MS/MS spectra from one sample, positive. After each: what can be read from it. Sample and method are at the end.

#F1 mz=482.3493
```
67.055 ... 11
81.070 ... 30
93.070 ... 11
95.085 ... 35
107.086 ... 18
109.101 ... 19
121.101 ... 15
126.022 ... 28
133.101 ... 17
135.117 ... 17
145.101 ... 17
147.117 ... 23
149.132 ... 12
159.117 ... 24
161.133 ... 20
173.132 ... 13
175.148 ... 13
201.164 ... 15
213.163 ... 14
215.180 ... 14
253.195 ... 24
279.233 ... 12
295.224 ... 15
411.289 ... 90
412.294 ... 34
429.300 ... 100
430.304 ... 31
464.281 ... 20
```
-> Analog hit: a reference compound | CCC1C(O)C2C(CC(O)C3(C)C(C(C)CC(C)C(=O)O)CCC23)C2(C)CCC(O)CC12 | [M+NH4]+ | delta +13.9793 | +O -H2. Formula C27H44O6, [M+NH4]+. The scaffold is a hypothesis. Retention time: 4.6 min.
Assigned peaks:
  67.055 C5H7+
  81.070 C6H9+
  93.070 C7H9+
  95.085 C7H11+
  107.086 C8H11+
  109.101 C8H13+
  121.101 C9H13+
  133.101 C10H13+
  135.117 C10H15+
  145.101 C11H13+
  147.117 C11H15+
  149.132 C11H17+
  159.117 C12H15+
  161.133 C12H17+
  173.132 C13H17+
  175.148 C13H19+
  201.164 C15H21+
  213.163 C16H21+
  253.195 C19H25+
  411.289 C27H39O3+ (H9NO3 lost)
  429.300 C27H41O4+ (2 H2O + NH3 lost)

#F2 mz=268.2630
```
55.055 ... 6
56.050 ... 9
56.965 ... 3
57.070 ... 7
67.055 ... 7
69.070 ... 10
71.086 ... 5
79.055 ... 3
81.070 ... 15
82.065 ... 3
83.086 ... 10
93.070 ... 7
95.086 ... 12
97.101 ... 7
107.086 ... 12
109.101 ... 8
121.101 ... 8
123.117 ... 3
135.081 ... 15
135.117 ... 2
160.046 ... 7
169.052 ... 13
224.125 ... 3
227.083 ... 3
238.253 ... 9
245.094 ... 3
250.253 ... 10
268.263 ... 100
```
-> Ion formula C17H34NO+; adduct and structure open. Estimated probability 0.98. Retention time: 4.8 min.
Assigned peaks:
  55.055 C4H7+
  56.050 C3H6N+
  57.070 C4H9+
  67.055 C5H7+
  69.070 C5H9+ (C12H25NO lost)
  71.086 C5H11+ (C12H23NO lost)
  79.055 C6H7+ (C11H27NO lost)
  81.070 C6H9+ (C11H25NO lost)
  82.065 C5H8N+ (C12H26O lost)
  83.086 C6H11+ (C11H23NO lost)
  93.070 C7H9+ (C10H25NO lost)
  95.086 C7H11+ (C10H23NO lost)
  97.101 C7H13+ (C10H21NO lost)
  107.086 C8H11+ (C9H23NO lost)
  109.101 C8H13+ (C9H21NO lost)
  121.101 C9H13+ (C8H21NO lost)
  123.117 C9H15+ (C8H19NO lost)
  135.117 C10H15+ (C7H19NO lost)
  238.253 C16H32N+ (CH2O lost)
  250.253 C17H32N+ (H2O lost)
  268.263 C17H34NO+ (precursor)

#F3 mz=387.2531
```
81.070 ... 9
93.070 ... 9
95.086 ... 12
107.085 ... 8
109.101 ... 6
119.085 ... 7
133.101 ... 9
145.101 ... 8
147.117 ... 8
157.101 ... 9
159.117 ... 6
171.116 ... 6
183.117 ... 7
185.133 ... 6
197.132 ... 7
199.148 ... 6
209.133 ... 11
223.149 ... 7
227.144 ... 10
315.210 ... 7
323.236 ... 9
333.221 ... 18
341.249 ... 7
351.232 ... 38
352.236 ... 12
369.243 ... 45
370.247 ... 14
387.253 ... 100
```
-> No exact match. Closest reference: 3alpha,6beta,7beta,12alpha-Tetrahydroxy-5beta-cholan-24-oic Acid, CC(CCC(=O)O)C1CCC2C3C(O)C(O)C4CC(O)CCC4(C)C3CC(O)C12C ([M+H-2H2O]+ 389.2686), shifted by -2.0157 (-H2). Ion formula C24H35O4+. The scaffold is a hypothesis. Retention time: 3.9 min.
Assigned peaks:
  93.070 C7H9+
  95.086 C7H11+
  107.085 C8H11+
  119.085 C9H11+
  133.101 C10H13+
  145.101 C11H13+
  147.117 C11H15+
  157.101 C12H13+
  159.117 C12H15+
  171.116 C13H15+
  183.117 C14H15+
  185.133 C14H17+
  197.132 C15H17+ (C9H18O4 lost)
  199.148 C15H19+ (C9H16O4 lost)
  209.133 C16H17+ (C8H18O4 lost)
  223.149 C17H19+ (C7H16O4 lost)
  227.144 C16H19O+ (C8H16O3 lost)
  315.210 C24H27+ (H8O4 lost)
  323.236 C23H31O+ (CH2O2 + H2O lost)
  333.221 C24H29O+ (3 H2O lost)
  351.232 C24H31O2+ (2 H2O lost)
  369.243 C24H33O3+ (H2O lost)
  387.253 C24H35O4+ (precursor)

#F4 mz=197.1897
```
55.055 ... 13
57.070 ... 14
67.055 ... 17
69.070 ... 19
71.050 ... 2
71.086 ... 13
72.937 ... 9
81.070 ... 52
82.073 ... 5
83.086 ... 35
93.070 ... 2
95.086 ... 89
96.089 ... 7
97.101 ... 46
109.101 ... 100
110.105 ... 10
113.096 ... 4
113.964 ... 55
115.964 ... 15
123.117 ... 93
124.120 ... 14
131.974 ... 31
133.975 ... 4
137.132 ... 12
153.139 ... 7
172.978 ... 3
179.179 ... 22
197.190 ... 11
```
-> Ion formula C13H25O+; adduct and structure open. Estimated probability 0.92. Retention time: 5.2 min.
Assigned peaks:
  55.055 C4H7+ (C9H18O lost)
  57.070 C4H9+ (C9H16O lost)
  67.055 C5H7+ (C8H18O lost)
  69.070 C5H9+ (C8H16O lost)
  71.086 C5H11+ (C8H14O lost)
  81.070 C6H9+ (C7H16O lost)
  83.086 C6H11+ (C7H14O lost)
  95.086 C7H11+ (C6H14O lost)
  97.101 C7H13+ (C6H12O lost)
  109.101 C8H13+ (C5H12O lost)
  113.096 C7H13O+ (C6H12 lost)
  123.117 C9H15+ (C4H10O lost)
  137.132 C10H17+ (C3H8O lost)
  179.179 C13H23+ (H2O lost)
  197.190 C13H25O+ (precursor)

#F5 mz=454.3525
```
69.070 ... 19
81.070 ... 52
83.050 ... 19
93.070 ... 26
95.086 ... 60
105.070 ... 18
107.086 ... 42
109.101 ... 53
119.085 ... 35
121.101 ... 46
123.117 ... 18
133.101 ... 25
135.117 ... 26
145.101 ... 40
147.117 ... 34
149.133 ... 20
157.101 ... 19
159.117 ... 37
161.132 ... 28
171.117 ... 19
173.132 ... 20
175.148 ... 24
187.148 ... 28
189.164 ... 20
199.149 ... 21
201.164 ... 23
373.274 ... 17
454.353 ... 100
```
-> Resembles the [M+NH4]+ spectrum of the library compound (CCC1C(O)C2C(CC(O)C3(C)C(C(C)CC(C)C(=O)O)CCC23)C2(C)CCC(O)CC12, m/z 468.3684); the precursor differs by -CH2. Ion C26H48NO5+, neutral C26H44O5. The scaffold is a hypothesis. Retention time: 4.3 min.
Assigned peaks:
  69.070 C5H9+
  81.070 C6H9+
  93.070 C7H9+
  95.086 C7H11+
  105.070 C8H9+
  107.086 C8H11+
  109.101 C8H13+
  119.085 C9H11+
  121.101 C9H13+
  123.117 C9H15+
  133.101 C10H13+
  135.117 C10H15+
  145.101 C11H13+
  147.117 C11H15+
  149.133 C11H17+
  157.101 C12H13+
  159.117 C12H15+
  161.132 C12H17+
  171.117 C13H15+
  173.132 C13H17+
  175.148 C13H19+
  187.148 C14H19+
  189.164 C14H21+
  199.149 C15H19+
  201.164 C15H21+
  454.353 C26H48NO5+ (precursor)

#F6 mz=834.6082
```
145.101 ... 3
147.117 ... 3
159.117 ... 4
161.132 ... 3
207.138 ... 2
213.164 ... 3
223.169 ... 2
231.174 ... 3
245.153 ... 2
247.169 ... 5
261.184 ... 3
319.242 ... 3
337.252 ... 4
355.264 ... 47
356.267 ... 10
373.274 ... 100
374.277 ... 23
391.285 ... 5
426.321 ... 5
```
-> Ion formula C48H84NO10+; adduct and structure open. Estimated probability 0.95. Retention time: 4.3 min.
Assigned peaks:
  159.117 C12H15+
  247.169 C16H23O2+
  337.252 C24H33O+
  355.264 C24H35O2+
  373.274 C24H37O3+
  391.285 C24H39O4+
  426.321 C24H44NO5+

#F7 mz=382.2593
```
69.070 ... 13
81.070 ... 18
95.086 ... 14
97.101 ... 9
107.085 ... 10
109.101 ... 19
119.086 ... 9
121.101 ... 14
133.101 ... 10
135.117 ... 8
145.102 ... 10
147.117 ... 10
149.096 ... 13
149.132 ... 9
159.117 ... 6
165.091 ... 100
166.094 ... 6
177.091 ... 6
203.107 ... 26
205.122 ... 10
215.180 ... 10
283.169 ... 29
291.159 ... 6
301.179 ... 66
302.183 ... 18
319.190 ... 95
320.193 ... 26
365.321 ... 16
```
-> C21H36NO5+; most likely C21H32O5 as [M+NH4]+. No structure assigned. Estimated probability 0.97. Retention time: 4.3 min.
Assigned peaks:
  69.070 C5H9+
  81.070 C6H9+
  95.086 C7H11+
  97.101 C7H13+
  107.085 C8H11+
  109.101 C8H13+
  119.086 C9H11+
  121.101 C9H13+
  133.101 C10H13+
  135.117 C10H15+
  145.102 C11H13+
  147.117 C11H15+
  149.096 C10H13O+
  149.132 C11H17+
  159.117 C12H15+
  165.091 C10H13O2+
  177.091 C11H13O2+
  203.107 C13H15O2+ (C8H21NO3 lost)
  205.122 C13H17O2+ (C8H19NO3 lost)
  215.180 C16H23+ (C5H13NO5 lost)
  283.169 C19H23O2+ (C2H13NO3 lost)
  301.179 C19H25O3+ (C2H11NO2 lost)
  319.190 C19H27O4+ (C2H9NO lost)

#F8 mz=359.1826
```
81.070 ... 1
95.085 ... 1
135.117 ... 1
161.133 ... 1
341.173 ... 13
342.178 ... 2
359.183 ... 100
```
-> C19H28NaO5+; most likely C19H28O5 as [M+Na]+. No structure assigned. Estimated probability 0.94. Retention time: 4.3 min.
Assigned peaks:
  81.070 C6H9+
  95.085 C7H11+
  135.117 C10H15+
  161.133 C12H17+ (C7H11NaO5 lost)
  341.173 C19H26NaO4+ (H2O lost)
  359.183 C19H28NaO5+ (precursor)

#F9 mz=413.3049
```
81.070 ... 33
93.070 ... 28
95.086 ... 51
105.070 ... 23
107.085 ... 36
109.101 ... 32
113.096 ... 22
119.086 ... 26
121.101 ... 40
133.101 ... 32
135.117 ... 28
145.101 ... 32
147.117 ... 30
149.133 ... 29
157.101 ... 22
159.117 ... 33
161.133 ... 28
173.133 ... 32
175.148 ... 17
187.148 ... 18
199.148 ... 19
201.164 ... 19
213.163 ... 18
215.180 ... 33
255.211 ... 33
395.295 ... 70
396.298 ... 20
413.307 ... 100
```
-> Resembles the [M+H-2H2O]+ spectrum of Latimerol (CC(CCCC(CO)CO)C1CCC2C3C(O)CC4CC(O)CCC4(C)C3CC(O)C12C, m/z 417.3363); the precursor differs by -H4. That gives C27H41O3+. The scaffold is a hypothesis. Retention time: 4.7 min.
Assigned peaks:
  95.086 C7H11+
  105.070 C8H9+
  107.085 C8H11+
  109.101 C8H13+
  119.086 C9H11+
  121.101 C9H13+
  133.101 C10H13+
  135.117 C10H15+
  145.101 C11H13+
  147.117 C11H15+
  149.133 C11H17+
  157.101 C12H13+
  159.117 C12H15+
  161.133 C12H17+
  173.133 C13H17+
  175.148 C13H19+
  187.148 C14H19+
  199.148 C15H19+
  201.164 C15H21+
  213.163 C16H21+
  215.180 C16H23+ (C11H18O3 lost)
  255.211 C19H27+ (C8H14O3 lost)
  395.295 C27H39O2+ (H2O lost)
  413.307 C27H41O3+ (precursor)

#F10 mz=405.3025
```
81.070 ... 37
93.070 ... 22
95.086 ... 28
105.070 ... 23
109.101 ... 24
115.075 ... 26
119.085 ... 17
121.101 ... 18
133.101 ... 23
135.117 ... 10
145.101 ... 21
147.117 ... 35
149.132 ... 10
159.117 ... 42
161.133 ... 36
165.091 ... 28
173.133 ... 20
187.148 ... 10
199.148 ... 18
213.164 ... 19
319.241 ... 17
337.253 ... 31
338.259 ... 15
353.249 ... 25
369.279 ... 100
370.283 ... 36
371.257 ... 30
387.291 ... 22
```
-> Ion formula C25H41O4+; adduct and structure open. Class: Steroids and steroid derivatives. Estimated probability 1.00. Retention time: 4.6 min.
Assigned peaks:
  81.070 C6H9+
  93.070 C7H9+
  95.086 C7H11+
  105.070 C8H9+
  109.101 C8H13+
  115.075 C6H11O2+
  119.085 C9H11+
  121.101 C9H13+
  133.101 C10H13+
  135.117 C10H15+
  145.101 C11H13+
  147.117 C11H15+
  149.132 C11H17+
  159.117 C12H15+
  161.133 C12H17+
  165.091 C10H13O2+
  173.133 C13H17+
  187.148 C14H19+
  199.148 C15H19+
  213.164 C16H21+ (C9H20O4 lost)
  319.241 C24H31+ (CH10O4 lost)
  337.253 C24H33O+ (CH8O3 lost)
  353.249 C24H33O2+ (CH8O2 lost)
  369.279 C25H37O2+ (2 H2O lost)
  371.257 C24H35O3+ (CH6O lost)
  387.291 C25H39O3+ (H2O lost)

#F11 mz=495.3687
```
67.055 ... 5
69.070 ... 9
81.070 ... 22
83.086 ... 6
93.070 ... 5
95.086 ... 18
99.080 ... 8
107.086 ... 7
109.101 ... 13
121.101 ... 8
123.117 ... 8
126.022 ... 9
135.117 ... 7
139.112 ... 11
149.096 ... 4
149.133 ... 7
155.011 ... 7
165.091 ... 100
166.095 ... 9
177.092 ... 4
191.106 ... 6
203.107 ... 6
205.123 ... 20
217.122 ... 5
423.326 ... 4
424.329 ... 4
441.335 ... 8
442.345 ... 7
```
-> C29H51O6+; most likely C29H50O6 as [M+H]+. No structure assigned. Estimated probability 0.91. Retention time: 4.7 min.
Assigned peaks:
  67.055 C5H7+
  69.070 C5H9+
  81.070 C6H9+
  83.086 C6H11+
  93.070 C7H9+
  95.086 C7H11+
  99.080 C6H11O+
  107.086 C8H11+
  109.101 C8H13+
  121.101 C9H13+
  123.117 C9H15+
  135.117 C10H15+
  139.112 C9H15O+
  149.096 C10H13O+
  149.133 C11H17+
  165.091 C10H13O2+
  177.092 C11H13O2+
  191.106 C12H15O2+
  203.107 C13H15O2+
  205.123 C13H17O2+
  217.122 C14H17O2+
  423.326 C29H43O2+ (H8O4 lost)
  441.335 C29H45O3+ (3 H2O lost)

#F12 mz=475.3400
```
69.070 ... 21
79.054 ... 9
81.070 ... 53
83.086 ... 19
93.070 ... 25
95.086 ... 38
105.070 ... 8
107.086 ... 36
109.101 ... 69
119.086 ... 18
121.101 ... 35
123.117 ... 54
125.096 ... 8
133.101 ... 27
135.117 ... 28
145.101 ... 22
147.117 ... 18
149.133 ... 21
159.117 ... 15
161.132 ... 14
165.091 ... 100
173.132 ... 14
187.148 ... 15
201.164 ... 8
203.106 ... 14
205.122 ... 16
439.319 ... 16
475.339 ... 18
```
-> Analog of Ergosterol peroxide (CC(C)C(C)C=CC(C)C1CCC2C1(C)CCC1C23C=CC2(CC(O)CCC12C)OO3); mass difference +46.0055, +CH2O2. Ion C29H47O5+, neutral C29H46O5. The scaffold is a hypothesis. Retention time: 5.0 min.
Assigned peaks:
  69.070 C5H9+
  79.054 C6H7+
  81.070 C6H9+
  83.086 C6H11+
  93.070 C7H9+
  95.086 C7H11+
  105.070 C8H9+
  107.086 C8H11+
  109.101 C8H13+
  119.086 C9H11+
  121.101 C9H13+
  123.117 C9H15+
  133.101 C10H13+
  135.117 C10H15+
  145.101 C11H13+
  147.117 C11H15+
  149.133 C11H17+
  159.117 C12H15+
  161.132 C12H17+
  165.091 C10H13O2+
  173.132 C13H17+
  187.148 C14H19+
  203.106 C13H15O2+
  205.122 C13H17O2+
  439.319 C29H43O3+ (2 H2O lost)
  475.339 C29H47O5+ (precursor)

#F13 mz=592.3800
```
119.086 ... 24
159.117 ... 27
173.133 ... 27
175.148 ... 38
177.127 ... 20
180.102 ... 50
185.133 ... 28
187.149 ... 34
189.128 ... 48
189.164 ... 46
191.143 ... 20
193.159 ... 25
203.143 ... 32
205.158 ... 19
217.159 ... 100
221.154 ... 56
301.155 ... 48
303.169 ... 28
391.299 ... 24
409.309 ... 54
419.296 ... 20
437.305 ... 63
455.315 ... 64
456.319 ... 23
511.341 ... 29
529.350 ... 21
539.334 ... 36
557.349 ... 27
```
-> Ion formula C33H54NO8+; adduct and structure open. Estimated probability 0.95. Retention time: 4.6 min.
Assigned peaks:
  119.086 C9H11+
  159.117 C12H15+
  173.133 C13H17+
  175.148 C13H19+
  177.127 C12H17O+
  180.102 C10H14NO2+
  185.133 C14H17+
  187.149 C14H19+
  189.128 C13H17O+
  189.164 C14H21+
  191.143 C13H19O+
  193.159 C13H21O+
  203.143 C14H19O+
  205.158 C14H21O+
  217.159 C15H21O+
  221.154 C14H21O2+
  409.309 C28H41O2+ (C5H13NO6 lost)
  455.315 C29H43O4+ (C4H11NO4 lost)
  511.341 C32H47O5+ (CH7NO3 lost)
  529.350 C32H49O6+ (CH5NO2 lost)
  539.334 C33H47O6+ (2 H2O + NH3 lost)
  557.349 C33H49O7+ (H2O + NH3 lost)

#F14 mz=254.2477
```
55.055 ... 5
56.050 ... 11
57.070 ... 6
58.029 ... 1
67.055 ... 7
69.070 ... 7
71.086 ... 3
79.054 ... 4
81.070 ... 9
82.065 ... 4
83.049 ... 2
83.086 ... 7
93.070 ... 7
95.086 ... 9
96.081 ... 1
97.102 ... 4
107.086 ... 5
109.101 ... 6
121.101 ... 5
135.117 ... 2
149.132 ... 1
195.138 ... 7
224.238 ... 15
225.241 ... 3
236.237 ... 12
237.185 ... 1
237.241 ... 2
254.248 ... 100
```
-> Ion formula C16H32NO+; adduct and structure open. Estimated probability 1.00. Retention time: 4.6 min.
Assigned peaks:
  55.055 C4H7+ (C12H25NO lost)
  56.050 C3H6N+ (C13H26O lost)
  57.070 C4H9+ (C12H23NO lost)
  58.029 C2H4NO+ (C14H28 lost)
  67.055 C5H7+ (C11H25NO lost)
  69.070 C5H9+ (C11H23NO lost)
  71.086 C5H11+ (C11H21NO lost)
  79.054 C6H7+ (C10H25NO lost)
  81.070 C6H9+ (C10H23NO lost)
  82.065 C5H8N+ (C11H24O lost)
  83.049 C5H7O+ (C11H25N lost)
  83.086 C6H11+ (C10H21NO lost)
  93.070 C7H9+ (C9H23NO lost)
  95.086 C7H11+ (C9H21NO lost)
  96.081 C6H10N+ (C10H22O lost)
  97.102 C7H13+ (C9H19NO lost)
  107.086 C8H11+ (C8H21NO lost)
  109.101 C8H13+ (C8H19NO lost)
  121.101 C9H13+ (C7H19NO lost)
  135.117 C10H15+ (C6H17NO lost)
  224.238 C15H30N+ (CH2O lost)
  236.237 C16H30N+ (H2O lost)
  254.248 C16H32NO+ (precursor)

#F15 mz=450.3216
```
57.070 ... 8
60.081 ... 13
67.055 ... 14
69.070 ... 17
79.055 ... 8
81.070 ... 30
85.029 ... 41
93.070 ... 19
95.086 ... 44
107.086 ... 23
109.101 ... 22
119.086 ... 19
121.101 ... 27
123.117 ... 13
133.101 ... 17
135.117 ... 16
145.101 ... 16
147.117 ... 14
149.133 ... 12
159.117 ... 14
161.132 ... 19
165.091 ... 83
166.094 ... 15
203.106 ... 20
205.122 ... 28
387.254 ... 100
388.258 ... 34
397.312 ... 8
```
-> Level 3: CAR 19:4;O | C26H43NO5 | [M+H]+. The places of the oxygens and of any double bond are not determined. Retention time: 5.2 min.
Assigned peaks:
  57.070 C4H9+
  60.081 C3H10N+
  67.055 C5H7+
  69.070 C5H9+
  79.055 C6H7+
  81.070 C6H9+
  85.029 C4H5O2+
  93.070 C7H9+
  95.086 C7H11+
  107.086 C8H11+
  109.101 C8H13+
  119.086 C9H11+
  121.101 C9H13+
  123.117 C9H15+
  133.101 C10H13+
  135.117 C10H15+
  145.101 C11H13+
  147.117 C11H15+
  149.133 C11H17+
  159.117 C12H15+
  161.132 C12H17+
  165.091 C10H13O2+
  203.106 C13H15O2+
  205.122 C13H17O2+
  387.254 C24H35O4+ (C2H9NO lost)

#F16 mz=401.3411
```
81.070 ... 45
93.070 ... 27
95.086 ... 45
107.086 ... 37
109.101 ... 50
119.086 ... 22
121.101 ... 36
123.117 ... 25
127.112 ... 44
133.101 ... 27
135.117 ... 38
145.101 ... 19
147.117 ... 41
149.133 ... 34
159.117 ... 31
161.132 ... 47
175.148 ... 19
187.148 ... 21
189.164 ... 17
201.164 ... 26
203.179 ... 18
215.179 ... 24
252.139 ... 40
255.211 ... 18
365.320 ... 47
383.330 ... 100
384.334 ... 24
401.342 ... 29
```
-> Ion formula C27H45O2+; adduct and structure open. Estimated probability 1.00. Retention time: 4.7 min.
Assigned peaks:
  81.070 C6H9+
  93.070 C7H9+
  95.086 C7H11+
  107.086 C8H11+
  109.101 C8H13+
  119.086 C9H11+
  121.101 C9H13+
  123.117 C9H15+
  127.112 C8H15O+
  133.101 C10H13+
  135.117 C10H15+
  145.101 C11H13+
  147.117 C11H15+
  149.133 C11H17+
  159.117 C12H15+
  161.132 C12H17+
  175.148 C13H19+
  187.148 C14H19+
  189.164 C14H21+
  201.164 C15H21+
  203.179 C15H23+ (C12H22O2 lost)
  215.179 C16H23+ (C11H22O2 lost)
  255.211 C19H27+ (C8H18O2 lost)
  365.320 C27H41+ (2 H2O lost)
  383.330 C27H43O+ (H2O lost)
  401.342 C27H45O2+ (precursor)

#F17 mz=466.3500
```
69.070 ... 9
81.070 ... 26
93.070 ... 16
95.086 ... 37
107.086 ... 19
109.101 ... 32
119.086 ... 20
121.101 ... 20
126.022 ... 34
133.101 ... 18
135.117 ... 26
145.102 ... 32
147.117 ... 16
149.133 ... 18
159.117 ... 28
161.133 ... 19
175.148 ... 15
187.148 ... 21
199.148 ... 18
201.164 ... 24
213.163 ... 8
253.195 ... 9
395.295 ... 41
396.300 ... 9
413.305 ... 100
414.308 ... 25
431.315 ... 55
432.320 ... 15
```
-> Level 3: related to the [M+NH4]+ ion of 12-Ketolithocholic acid, CC(CCC(=O)O)C1CCC2C3CCC4CC(O)CCC4(C)C3CC(=O)C12C, with +C3H6O (+58.0419 Da). Ion C27H48NO5+, neutral C27H44O5. The formula is firmer than the structure. Retention time: 4.7 min.
Assigned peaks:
  69.070 C5H9+
  81.070 C6H9+
  93.070 C7H9+
  95.086 C7H11+
  107.086 C8H11+
  109.101 C8H13+
  119.086 C9H11+
  121.101 C9H13+
  133.101 C10H13+
  135.117 C10H15+
  145.102 C11H13+
  147.117 C11H15+
  149.133 C11H17+
  159.117 C12H15+
  161.133 C12H17+
  175.148 C13H19+
  187.148 C14H19+
  199.148 C15H19+
  201.164 C15H21+
  213.163 C16H21+
  395.295 C27H39O2+ (H9NO3 lost)
  413.305 C27H41O3+ (2 H2O + NH3 lost)
  431.315 C27H43O4+ (H2O + NH3 lost)

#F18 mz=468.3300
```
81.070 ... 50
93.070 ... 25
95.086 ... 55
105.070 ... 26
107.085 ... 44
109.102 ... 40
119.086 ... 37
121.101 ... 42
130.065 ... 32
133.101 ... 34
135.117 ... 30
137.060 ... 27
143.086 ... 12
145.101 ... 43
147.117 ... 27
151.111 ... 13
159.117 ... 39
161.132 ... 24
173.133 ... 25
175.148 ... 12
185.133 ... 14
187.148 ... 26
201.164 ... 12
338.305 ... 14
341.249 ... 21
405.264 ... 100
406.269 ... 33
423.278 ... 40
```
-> Ion formula C26H46NO6+; adduct and structure open. Estimated probability 0.99. Retention time: 4.2 min.
Assigned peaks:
  81.070 C6H9+
  93.070 C7H9+
  95.086 C7H11+
  105.070 C8H9+
  107.085 C8H11+
  109.102 C8H13+
  119.086 C9H11+
  121.101 C9H13+
  130.065 C9H8N+
  133.101 C10H13+
  135.117 C10H15+
  137.060 C8H9O2+
  143.086 C11H11+
  145.101 C11H13+
  147.117 C11H15+
  151.111 C10H15O+
  159.117 C12H15+
  161.132 C12H17+
  173.133 C13H17+
  175.148 C13H19+
  185.133 C14H17+
  187.148 C14H19+
  201.164 C15H21+
  338.305 C21H40NO2+ (C5H6O4 lost)
  341.249 C23H33O2+ (C3H13NO4 lost)
  405.264 C24H37O5+ (C2H9NO lost)

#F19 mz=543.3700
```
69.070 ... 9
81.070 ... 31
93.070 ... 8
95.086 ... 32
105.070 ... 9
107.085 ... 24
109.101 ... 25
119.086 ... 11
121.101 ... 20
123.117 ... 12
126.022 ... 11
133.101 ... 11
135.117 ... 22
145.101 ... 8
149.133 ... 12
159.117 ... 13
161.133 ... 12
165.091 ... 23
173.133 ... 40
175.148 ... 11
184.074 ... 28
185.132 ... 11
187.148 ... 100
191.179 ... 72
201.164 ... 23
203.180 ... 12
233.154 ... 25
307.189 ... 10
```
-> C33H51O6+; most likely C33H50O6 as [M+H]+. No structure assigned. Class: Prenol lipids. Estimated probability 0.92. Retention time: 4.9 min.
Assigned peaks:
  69.070 C5H9+
  81.070 C6H9+
  93.070 C7H9+
  95.086 C7H11+
  105.070 C8H9+
  107.085 C8H11+
  109.101 C8H13+
  119.086 C9H11+
  121.101 C9H13+
  123.117 C9H15+
  133.101 C10H13+
  135.117 C10H15+
  145.101 C11H13+
  149.133 C11H17+
  159.117 C12H15+
  161.133 C12H17+
  165.091 C10H13O2+
  173.133 C13H17+
  175.148 C13H19+
  184.074 C9H12O4+•
  185.132 C14H17+
  187.148 C14H19+
  191.179 C14H23+
  201.164 C15H21+
  203.180 C15H23+
  233.154 C15H21O2+
  307.189 C18H27O4+

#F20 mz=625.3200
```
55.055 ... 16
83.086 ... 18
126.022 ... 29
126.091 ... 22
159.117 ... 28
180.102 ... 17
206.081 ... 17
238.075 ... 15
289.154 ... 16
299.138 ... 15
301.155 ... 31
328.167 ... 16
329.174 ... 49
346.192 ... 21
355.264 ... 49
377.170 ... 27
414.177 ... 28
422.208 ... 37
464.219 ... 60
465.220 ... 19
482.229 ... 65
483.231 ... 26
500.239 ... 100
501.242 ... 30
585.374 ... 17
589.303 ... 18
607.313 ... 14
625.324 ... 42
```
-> C33H45N4O8+; most likely C33H44N4O8 as [M+H]+. No structure assigned. Class: Tetrapyrroles and derivatives. Estimated probability 0.95. Retention time: 3.9 min.
Assigned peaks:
  55.055 C4H7+
  83.086 C6H11+
  126.091 C7H12NO+
  159.117 C12H15+
  180.102 C10H14NO2+
  206.081 C11H12NO3+
  238.075 C14H10N2O2+•
  289.154 C16H21N2O3+
  299.138 C17H19N2O3+
  301.155 C17H21N2O3+
  328.167 C18H22N3O3+
  346.192 C22H24N3O+
  355.264 C24H35O2+
  377.170 C19H25N2O6+
  422.208 C24H28N3O4+
  464.219 C26H30N3O5+ (C7H15NO3 lost)
  482.229 C26H32N3O6+ (C7H13NO2 lost)
  500.239 C26H34N3O7+ (C7H11NO lost)
  589.303 C33H41N4O6+ (2 H2O lost)
  607.313 C33H43N4O7+ (H2O lost)
  625.324 C33H45N4O8+ (precursor)

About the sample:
Sample origin: Mus musculus
Acquired on: Q Exactive
Preparation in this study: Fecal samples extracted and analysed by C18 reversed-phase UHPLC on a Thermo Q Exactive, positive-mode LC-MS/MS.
Method: C18 RP UHPLC, Q Exactive, positive mode
Treatment: control (no sleep disruption)
Time: day 4 of sleep disruption
Latitude and longitude as deposited: 42.06 N, 87.67 W
Strain: C57BL/6N
Material: feces
Medium: high-fat diet
Title: ONR MouseStudy
MassIVE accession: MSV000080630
